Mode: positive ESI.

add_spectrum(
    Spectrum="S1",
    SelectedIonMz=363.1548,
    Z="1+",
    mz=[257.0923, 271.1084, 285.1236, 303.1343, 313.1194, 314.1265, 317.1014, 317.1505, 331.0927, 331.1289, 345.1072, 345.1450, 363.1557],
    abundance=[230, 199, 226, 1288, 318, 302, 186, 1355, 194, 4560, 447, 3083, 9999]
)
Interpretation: Ion formula C18H23N2O6+; adduct and structure open. Eluted at 477 s.
Fragment ions: m/z 257.0923 C14H13N2O3+; m/z 271.1084 C15H15N2O3+; m/z 285.1236 C16H17N2O3+; m/z 303.1343 C16H19N2O4+; m/z 313.1194 C17H17N2O4+; m/z 317.1014 C17H17O6+; m/z 317.1505 C17H21N2O4+; m/z 331.1289 C17H19N2O5+; m/z 345.1450 C18H21N2O5+; m/z 363.1557 C18H23N2O6+ (precursor)

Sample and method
Listed for the study as a whole: Synechococcus, environmental samples
Instrument: Q Exactive HF
Study design: Interlaboratory comparison of LC-MS/MS analysis of marine dissolved organic matter (DOM) and an algae extract. Samples include an algae extract, a marine DOM sample, and mixtures of the two at different ratios, with QC mix and water blanks.
Preparation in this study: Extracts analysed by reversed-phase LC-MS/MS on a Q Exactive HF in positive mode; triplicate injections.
Method: positive mode LC-MS/MS, Q Exactive HF
Title: DOM Interlab-LCMS 2021 - Lab24
Tags: InterLab Study, DOM
